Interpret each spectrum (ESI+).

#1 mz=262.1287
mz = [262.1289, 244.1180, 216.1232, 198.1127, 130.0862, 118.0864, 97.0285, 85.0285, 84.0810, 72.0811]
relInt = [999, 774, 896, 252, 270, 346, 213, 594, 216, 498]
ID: Composition C11H20NO6+; not identified further. Likely class: Carboxylic acids and derivatives. Eluted at 0.4 min.
Possible structures for C11H21NO7 [M+H-H2O]+ (probability): 0.08 N-(1-Deoxy-1-fructosyl)valine, CC(C)C(NCC1(O)OC(CO)C(O)C1O)C(=O)O | 0.04 CC(C)C(NCC(=O)C(O)C(O)C(O)CO)C(=O)O | 0.88 other
Peak assignments: 72.0811: C4H10N+ | 84.0810: C5H10N+ | 85.0285: C4H5O2+ | 97.0285: C5H5O2+ | 118.0864: C5H12NO2+ | 130.0862: C6H12NO2+ | 198.1127: C10H16NO3+ | 216.1232: C10H18NO4+ | 244.1180: C11H18NO5+ | 262.1289: precursor

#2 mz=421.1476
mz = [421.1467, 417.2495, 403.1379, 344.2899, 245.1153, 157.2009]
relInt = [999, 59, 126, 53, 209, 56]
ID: Composition C19H26NaO9+; not identified further. Eluted at 2.9 min.
Possible structures for C19H26O9 [M+Na]+ (probability): 0.10 COc1ccc(CCC(=O)C(C)(C)OC2OC(C(=O)O)C(O)C(O)C2O)cc1 | 0.07 COc1ccc(CCC(=O)C(C)COC2OC(C(=O)O)C(O)C(O)C2O)cc1 | 0.03 O=C(O)CCCCCCc1ccc(OC2OC(C(=O)O)C(O)C(O)C2O)cc1 (in silico) | 0.80 other
Peak assignments: 245.1153: C13H18NaO3+ | 403.1379: C19H24NaO8+ | 421.1467: precursor

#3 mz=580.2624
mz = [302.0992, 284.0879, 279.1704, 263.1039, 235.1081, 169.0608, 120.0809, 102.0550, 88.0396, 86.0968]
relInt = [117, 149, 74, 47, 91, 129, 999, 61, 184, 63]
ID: Likely formula C26H37N5O10 ([M+H]+, ion C26H38N5O10+). Likely class: Polypeptides. Eluted at 2.8 min.
Possible structures for C26H37N5O10 [M+H]+ (probability): 0.06 CC(C)CC(NC(=O)C(Cc1ccccc1)NC(=O)C(CC(=O)O)NC(=O)CNC(=O)C(N)CCC(=O)O)C(=O)O (in silico) | 0.04 CCC(C)C(NC(=O)C(Cc1ccccc1)NC(=O)C(CC(=O)O)NC(=O)CNC(=O)C(N)CCC(=O)O)C(=O)O (in silico) | 0.90 other
Peak assignments: 86.0968: C5H12N+ | 88.0396: C3H6NO2+ | 102.0550: C4H8NO2+ | 120.0809: C8H10N+ | 169.0608: C7H9N2O3+ | 235.1081: C12H15N2O3+ | 263.1039: C13H15N2O4+ | 279.1704: C15H23N2O3+ | 284.0879: C11H14N3O6+ | 302.0992: C11H16N3O7+

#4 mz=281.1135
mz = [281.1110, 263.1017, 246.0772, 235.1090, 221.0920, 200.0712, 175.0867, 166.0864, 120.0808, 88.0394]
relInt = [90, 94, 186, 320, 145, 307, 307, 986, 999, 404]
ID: Putatively Asp-Phe (C13H16N2O5, [M+H]+): NC(CC(=O)O)C(O)=NC(Cc1ccccc1)C(=O)O. Eluted at 0.9 min.
Peak assignments: 88.0394: C3H6NO2+ | 120.0808: C8H10N+ phenylalanine immonium | 166.0864: C9H12NO2+ | 175.0867: C10H11N2O+ | 200.0712: C12H10NO2+ | 221.0920: C11H13N2O3+ (piece *C(N)C(O)=NC(Cc1ccccc1)C(=O)O) | 246.0772: C13H12NO4+ | 281.1110: precursor

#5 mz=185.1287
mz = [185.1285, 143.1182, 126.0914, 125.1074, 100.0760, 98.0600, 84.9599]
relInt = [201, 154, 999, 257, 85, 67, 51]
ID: Composition C9H17N2O2+; not identified further. Likely class: Pyrrolidines. Eluted at 0.6 min.
Peak assignments: 98.0600: C5H8NO+ | 100.0760: C5H10NO+ | 125.1074: C7H13N2+ | 126.0914: C7H12NO+ | 143.1182: C7H15N2O+ | 185.1285: precursor

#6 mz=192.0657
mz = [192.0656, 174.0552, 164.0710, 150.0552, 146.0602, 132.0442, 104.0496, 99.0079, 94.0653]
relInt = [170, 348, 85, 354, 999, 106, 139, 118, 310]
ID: Composition C10H10NO3+; not identified further. Eluted at 0.5 min.
Peak assignments: 94.0653: C6H8N+ | 99.0079: C4H3O3+ | 104.0496: C7H6N+ | 132.0442: C8H6NO+ | 146.0602: C9H8NO+ | 150.0552: C8H8NO2+ | 164.0710: C9H10NO2+ | 174.0552: C10H8NO2+ | 192.0656: precursor

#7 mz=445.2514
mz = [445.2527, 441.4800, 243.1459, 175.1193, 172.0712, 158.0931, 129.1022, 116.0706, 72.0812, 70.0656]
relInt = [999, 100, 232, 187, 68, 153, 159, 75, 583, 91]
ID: Likely formula C17H32N8O6 ([M+H]+, ion C17H33N8O6+). Likely class: Polypeptides. Eluted at 2.6 min.
Peak assignments: 70.0656: C4H8N+ | 72.0812: C4H10N+ | 116.0706: C5H10NO2+ | 129.1022: C6H13N2O+ | 158.0931: C6H12N3O2+ | 172.0712: C6H10N3O3+ | 175.1193: C6H15N4O2+ | 243.1459: C10H19N4O3+ | 445.2527: precursor

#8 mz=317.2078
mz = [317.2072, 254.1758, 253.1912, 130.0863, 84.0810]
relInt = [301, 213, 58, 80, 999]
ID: Likely formula C15H28N2O5 ([M+H]+, ion C15H29N2O5+). Eluted at 2.3 min.
Possible structures for C15H28N2O5 [M+H]+ (probability): 0.34 9-[[(5S)-5-amino-5-carboxypentyl]amino]-9-oxononanoic acid, NC(CCCCNC(=O)CCCCCCCC(=O)O)C(=O)O | 0.13 9-[[(1S)-5-amino-1-carboxypentyl]amino]-9-oxononanoic acid, NCCCCC(NC(=O)CCCCCCCC(=O)O)C(=O)O (in silico) | 0.53 other
Peak assignments: 84.0810: C5H10N+ | 130.0863: C6H12NO2+ | 253.1912: C14H25N2O2+ | 254.1758: C14H24NO3+ | 317.2072: precursor

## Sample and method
Organism or sample type: Homo sapiens
Instrument: Q Exactive
Treatment: Rox diet
Time: day 0 of diet
Material: blood serum
Clinical group: rheumatoid arthritis
Title: Pilot Data - Human Rheumatoid arthritis
